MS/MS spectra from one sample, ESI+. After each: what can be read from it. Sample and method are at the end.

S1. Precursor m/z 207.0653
m/z: 207.0662 | I: 991 (precursor)
m/z: 192.0412 | I: 1000 (C10H8O4+•)
m/z: 191.0343 | I: 129 (C10H7O4+ (CH4 lost))
m/z: 179.0712 | I: 47
m/z: 165.0489 | I: 55
m/z: 164.0464 | I: 801 (C9H8O3+•)
m/z: 163.0746 | I: 212 (C10H11O2+ (CO2 lost))
m/z: 163.0379 | I: 453 (C9H7O3+ (C2H4O lost))
m/z: 162.0299 | I: 89
m/z: 151.0743 | I: 283 (C9H11O2+ (C2O2 lost))
m/z: 149.0678 | I: 61
m/z: 149.0223 | I: 566 (C8H5O3+ (C3H6O lost))
m/z: 148.0499 | I: 175
m/z: 147.0445 | I: 97 (C9H7O2+ (C2H4O2 lost))
m/z: 146.0352 | I: 84
m/z: 136.0535 | I: 80
m/z: 135.0446 | I: 141 (C8H7O2+ (C3H4O2 lost))
m/z: 134.0367 | I: 109 (C8H6O2+•)
m/z: 133.0653 | I: 94 (C9H9O+ (C2H2O3 lost))
m/z: 133.0290 | I: 105 (C8H5O2+ (C3H6O2 lost))
m/z: 123.0812 | I: 45 (C8H11O+ (C3O3 lost))
m/z: 121.0651 | I: 407 (C8H9O+ (C3H2O3 lost))
m/z: 121.0288 | I: 52 (C7H5O2+ (C4H6O2 lost))
m/z: 119.0486 | I: 86 (C8H7O+ (C3H4O3 lost))
m/z: 118.0417 | I: 69
m/z: 107.0483 | I: 56 (C7H7O+)
m/z: 106.0410 | I: 84
m/z: 91.0563 | I: 80
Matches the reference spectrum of Citropten. Formula C11H10O4, ion [M+H]+, structure COc1cc(OC)c2ccc(=O)oc2c1. Retention time: 305 s.

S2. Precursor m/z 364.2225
m/z: 265.1556 | I: 136 (C14H21N2O3+ (C5H9NO lost))
m/z: 231.1246 | I: 46
m/z: 215.1371 | I: 33
m/z: 203.1233 | I: 86
m/z: 199.1419 | I: 108
m/z: 172.1520 | I: 100
m/z: 171.1490 | I: 1000 (C9H19N2O+)
m/z: 167.0892 | I: 41
m/z: 166.0865 | I: 310 (C9H12NO2+)
m/z: 166.0606 | I: 37
m/z: 158.0984 | I: 122
m/z: 147.1108 | I: 38
m/z: 136.0752 | I: 245 (C8H10NO+)
m/z: 130.0858 | I: 32
m/z: 130.0582 | I: 34
m/z: 129.1028 | I: 200
m/z: 121.0829 | I: 33
m/z: 120.0809 | I: 553
m/z: 119.0478 | I: 33
m/z: 110.0713 | I: 111 (C5H8N3+)
m/z: 104.0543 | I: 35
m/z: 103.0540 | I: 54 (C8H7+)
m/z: 91.0550 | I: 39
m/z: 86.0956 | I: 84 (C5H12N+)
m/z: 84.0817 | I: 79
m/z: 73.0849 | I: 33
m/z: 72.0814 | I: 543 (C4H10N+)
m/z: 70.0654 | I: 50 (C4H8N+)
Ion C19H30N3O4+, likely [M+H]+ of C19H29N3O4; structure open. Class: Polypeptides. Retention time: 216 s.
Possible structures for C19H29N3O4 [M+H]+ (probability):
  Val-Val-Phe, CC(C)C(N)C(=O)NC(C(=O)NC(Cc1ccccc1)C(=O)O)C(C)C: 29%
  something else: 71%

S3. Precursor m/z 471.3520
m/z: 414.3310 | I: 64 (C22H44N3O4+ (C2H3NO lost))
m/z: 412.3270 | I: 55
m/z: 340.2685 | I: 37
m/z: 273.2222 | I: 73
m/z: 246.1874 | I: 61
m/z: 245.1853 | I: 298 (C12H25N2O3+)
m/z: 228.1755 | I: 78
m/z: 227.1736 | I: 483
m/z: 200.1836 | I: 129
m/z: 199.1793 | I: 1000 (C11H23N2O+)
m/z: 170.0576 | I: 42
m/z: 159.0921 | I: 47 (C10H11N2+)
m/z: 132.0951 | I: 45
m/z: 130.0634 | I: 65
m/z: 129.1040 | I: 48
m/z: 120.0806 | I: 146
m/z: 87.0990 | I: 77
m/z: 86.0967 | I: 589 (C5H12N+)
Ion C24H47N4O5+, likely [M+H]+ of C24H46N4O5; structure open. Retention time: 269 s.

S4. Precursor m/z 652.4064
m/z: 652.4040 | I: 828 (precursor)
m/z: 649.3320 | I: 60
m/z: 635.3996 | I: 55
m/z: 594.3867 | I: 73
m/z: 593.3871 | I: 562
m/z: 592.3853 | I: 1000 (C33H54NO8+ (C2H4O2 lost))
m/z: 574.3753 | I: 57 (C33H52NO7+ (C2H6O3 lost))
m/z: 490.3490 | I: 90
m/z: 472.3405 | I: 146 (C29H46NO4+)
m/z: 431.3344 | I: 246
m/z: 430.3318 | I: 514 (C27H44NO3+)
m/z: 414.3248 | I: 64
m/z: 413.3283 | I: 135 (C27H43NO2+•)
m/z: 412.3214 | I: 401 (C27H42NO2+)
m/z: 384.2946 | I: 64
m/z: 383.2934 | I: 263 (C26H39O2+)
m/z: 273.2220 | I: 345 (C19H29O+)
m/z: 165.0945 | I: 78
m/z: 159.0912 | I: 109
m/z: 135.1163 | I: 53 (C10H15+)
m/z: 121.0663 | I: 64
m/z: 120.0804 | I: 76
m/z: 86.0970 | I: 73 (C5H12N+)
Ion C35H58NO10+, likely [M+H]+ of C35H57NO10; structure open. Retention time: 293 s.
Possible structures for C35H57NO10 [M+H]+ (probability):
  CC(=O)OC1CC(CO)CNC12OC1CC3C4CCC5CC(OC6OC(CO)C(O)C(O)C6O)CCC5(C)C4CCC3(C)C1C2C (in silico): 15%
  something else: 85%

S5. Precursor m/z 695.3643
m/z: 695.3642 | I: 1000 (precursor)
m/z: 678.3405 | I: 10
m/z: 677.3527 | I: 7
m/z: 532.3180 | I: 11
m/z: 531.3193 | I: 32
m/z: 513.3055 | I: 23
m/z: 474.2586 | I: 21 (C25H36N3O6+)
m/z: 458.2372 | I: 6
m/z: 457.2328 | I: 25 (C25H33N2O6+)
m/z: 294.1884 | I: 26
m/z: 293.1861 | I: 160 (C16H25N2O3+)
m/z: 236.1239 | I: 6
m/z: 223.1153 | I: 42
m/z: 222.1121 | I: 289 (C12H16NO3+)
m/z: 221.1270 | I: 14 (C12H17N2O2+)
m/z: 165.0542 | I: 7
m/z: 136.0757 | I: 7
m/z: 129.1027 | I: 8
m/z: 120.0815 | I: 11
Ion C37H51N4O9+, likely [M+H]+ of C37H50N4O9; structure open. Class: Phenols. Retention time: 225 s.
Possible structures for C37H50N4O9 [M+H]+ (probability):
  NCCCN(CCCCN(CCCNC(=O)CCc1ccc(O)c(O)c1)C(=O)CCc1ccc(O)c(O)c1)C(=O)CCc1ccc(O)c(O)c1: 19%
  O=C(CCc1ccc(O)c(O)c1)NCCCNCCCCN(CCCNC(=O)CCc1ccc(O)c(O)c1)C(=O)CCc1ccc(O)c(O)c1 (in silico): 19%
  something else: 62%

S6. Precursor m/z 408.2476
m/z: 250.1631 | I: 29
m/z: 249.1609 | I: 123
m/z: 249.1206 | I: 39
m/z: 247.1335 | I: 23
m/z: 245.1880 | I: 45
m/z: 243.1313 | I: 43
m/z: 233.1649 | I: 29 (C14H21N2O+)
m/z: 197.1284 | I: 44 (C10H17N2O2+)
m/z: 175.1180 | I: 25
m/z: 165.0181 | I: 21
m/z: 159.0864 | I: 26
m/z: 137.0795 | I: 103
m/z: 136.0756 | I: 1000 (C8H10NO+)
m/z: 132.1011 | I: 48 (C6H14NO2+)
m/z: 132.0797 | I: 30
m/z: 130.0648 | I: 24
m/z: 129.1033 | I: 42
m/z: 121.0831 | I: 36
m/z: 120.0805 | I: 412
m/z: 119.0495 | I: 32 (C8H7O+)
m/z: 110.0713 | I: 43
m/z: 103.0539 | I: 25
m/z: 102.0546 | I: 35
m/z: 86.0971 | I: 135 (C5H12N+)
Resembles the [M+H]+ spectrum of H-Tyr-Leu-OH (CC(C)CC(NC(=O)C(N)Cc1ccc(O)cc1)C(=O)O, m/z 295.1652); the precursor differs by +C6H11NO. That gives C21H33N3O5 ([M+H]+). The scaffold is a hypothesis. Retention time: 237 s.

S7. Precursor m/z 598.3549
m/z: 598.3567 | I: 824 (precursor)
m/z: 524.3277 | I: 143
m/z: 523.3214 | I: 439 (C25H43N6O6+ (C2H5NO2 lost))
m/z: 506.3122 | I: 41
m/z: 505.3116 | I: 130 (C25H41N6O5+ (C2H7NO3 lost))
m/z: 496.3281 | I: 48
m/z: 495.3298 | I: 153 (C24H43N6O5+)
m/z: 410.2390 | I: 119 (C19H32N5O5+)
m/z: 392.2287 | I: 50
m/z: 374.2382 | I: 45 (C16H32N5O5+)
m/z: 317.2176 | I: 63 (C14H29N4O4+)
m/z: 299.2075 | I: 50 (C14H27N4O3+)
m/z: 281.1982 | I: 34
m/z: 225.1217 | I: 42
m/z: 197.1625 | I: 34
m/z: 197.1272 | I: 125
m/z: 189.1241 | I: 31
m/z: 187.1247 | I: 89
m/z: 186.1232 | I: 1000 (C8H16N3O2+)
m/z: 169.0952 | I: 29
m/z: 141.1013 | I: 31
m/z: 136.0759 | I: 45 (C8H10NO+)
m/z: 130.1051 | I: 64
m/z: 129.1019 | I: 874
m/z: 120.0785 | I: 30
m/z: 110.0715 | I: 32
m/z: 86.0968 | I: 54 (C5H12N+)
m/z: 84.0813 | I: 76 (C5H10N+)
Ion C27H48N7O8+, likely [M+H]+ of C27H47N7O8; structure open. Class: Polypeptides. Retention time: 217 s.

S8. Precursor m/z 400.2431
m/z: 400.2432 | I: 41 (precursor)
m/z: 239.1939 | I: 149
m/z: 238.1904 | I: 1000 (C13H24N3O+)
m/z: 220.1794 | I: 67 (C13H22N3+)
m/z: 207.1120 | I: 37
m/z: 120.0800 | I: 76
m/z: 113.0885 | I: 24
m/z: 112.0867 | I: 412 (C5H10N3+)
m/z: 95.0602 | I: 304 (C5H7N2+)
Ion C19H34N3O6+, likely [M+H]+ of C19H33N3O6; structure open. Retention time: 237 s.
Possible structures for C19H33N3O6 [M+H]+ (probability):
  CCCCCCCC(=O)NCCc1cncn1C1OC(CO)C(O)C(O)C1O (in silico): 18%
  something else: 82%

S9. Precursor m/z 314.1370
m/z: 314.1395 | I: 46 (precursor)
m/z: 225.1247 | I: 38
m/z: 178.0566 | I: 91
m/z: 177.0535 | I: 1000 (C10H9O3+ feruloyl acylium)
m/z: 156.0751 | I: 55
m/z: 149.0598 | I: 197 (C9H9O2+)
m/z: 146.0294 | I: 107
m/z: 145.0278 | I: 806 (C9H5O2+)
m/z: 134.0351 | I: 33
m/z: 122.0681 | I: 42
m/z: 121.0640 | I: 756 (C8H9O+)
m/z: 118.0347 | I: 23
m/z: 117.0340 | I: 189 (C8H5O+)
m/z: 103.0530 | I: 92
m/z: 93.0690 | I: 90 (C7H9+)
m/z: 91.0540 | I: 38 (C7H7+ benzyl/tropylium)
m/z: 89.0394 | I: 34 (C7H5+)
[M+H]+, C18H19NO4, COc1cc(C=CC(=O)NCCc2ccc(O)cc2)ccc1O, feruloyltyramine [level 2] No standard was run, so an isomer is possible. Compound class: Benzenoids / Phenols. Retention time: 267 s.

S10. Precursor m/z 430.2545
m/z: 430.2546 | I: 56 (precursor)
m/z: 269.2041 | I: 111
m/z: 268.2018 | I: 700 (C14H26N3O2+)
m/z: 251.1930 | I: 162
m/z: 250.1910 | I: 1000 (C14H24N3O+)
m/z: 143.0997 | I: 28
m/z: 142.0971 | I: 347 (C6H12N3O+)
m/z: 136.0751 | I: 28
m/z: 129.1012 | I: 29
m/z: 125.0703 | I: 184 (C6H9N2O+)
m/z: 124.0871 | I: 187 (C6H10N3+)
m/z: 120.0799 | I: 41
m/z: 110.0712 | I: 21
m/z: 107.0604 | I: 33
m/z: 95.0604 | I: 33
m/z: 86.0970 | I: 22
m/z: 81.0450 | I: 34
Ion C20H36N3O7+, likely [M+H]+ of C20H35N3O7; structure open. Class: Fatty Acyls. Retention time: 223 s.
Possible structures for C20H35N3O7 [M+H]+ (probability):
  CCCCCCCC(=O)NC(COC1OC(CO)C(O)C(O)C1O)Cc1cnc[nH]1 (in silico): 22%
  something else: 78%

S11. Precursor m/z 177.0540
m/z: 177.0526 | I: 305 (precursor)
m/z: 162.0309 | I: 107 (C9H6O3+•)
m/z: 149.0592 | I: 40 (C9H9O2+ (CO lost))
m/z: 135.0399 | I: 29
m/z: 134.0632 | I: 22
m/z: 134.0354 | I: 260 (C8H6O2+•)
m/z: 133.0633 | I: 112
m/z: 122.0682 | I: 43
m/z: 121.0639 | I: 1000 (C8H9O+ (C2O2 lost))
m/z: 118.0409 | I: 135 (C8H6O+•)
m/z: 106.0408 | I: 67
m/z: 103.0525 | I: 52
m/z: 91.0544 | I: 91 (C7H7+ (C3H2O3 lost))
m/z: 90.0454 | I: 25
m/z: 79.0551 | I: 23
m/z: 78.0449 | I: 38
[M+H]+, C10H8O3, COc1ccc2ccc(=O)oc2c1, herniarin [level 2] Possibly an in-source product of S9. Retention time: 268 s.

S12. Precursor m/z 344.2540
m/z: 330.2245 | I: 38
m/z: 313.1987 | I: 70
m/z: 312.2154 | I: 44
m/z: 285.2015 | I: 161
m/z: 245.1840 | I: 89
m/z: 231.1697 | I: 128 (C11H23N2O3+)
m/z: 229.1541 | I: 44 (C11H21N2O3+)
m/z: 222.1117 | I: 37
m/z: 214.1293 | I: 323
m/z: 213.1584 | I: 86 (C11H21N2O2+)
m/z: 197.1039 | I: 376 (C10H15NO3+•)
m/z: 186.1677 | I: 42
m/z: 185.1645 | I: 713 (C10H21N2O+)
m/z: 183.1471 | I: 100
m/z: 172.1090 | I: 49
m/z: 155.0810 | I: 31
m/z: 150.0608 | I: 36
m/z: 140.0817 | I: 35
m/z: 133.0311 | I: 70
m/z: 132.1017 | I: 131 (C6H14NO2+)
m/z: 123.0445 | I: 39
m/z: 120.0789 | I: 65
m/z: 110.0718 | I: 60 (C5H8N3+)
m/z: 104.0536 | I: 31
m/z: 87.0998 | I: 39
m/z: 86.0970 | I: 1000 (C5H12N+)
m/z: 72.0815 | I: 219 (C4H10N+)
m/z: 70.0658 | I: 59 (C4H8N+)
Ion C17H34N3O4+, likely [M+H]+ of C17H33N3O4; structure open. Class: Polypeptides. Retention time: 223 s.

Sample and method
Source given for the study: food metagenome
Acquired on: maXis
Preparation in this study: Ethanol extraction of food samples; C18 reversed-phase UHPLC, Bruker maXis Impact QTOF, positive-mode data-dependent LC-MS/MS.
Material: Tomatoes_canned_low_sodium
Method: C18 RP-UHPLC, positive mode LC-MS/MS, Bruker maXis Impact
Extract: ethanol
Food description: tomato
Project: GFOP - Food - Plate22 grain complex
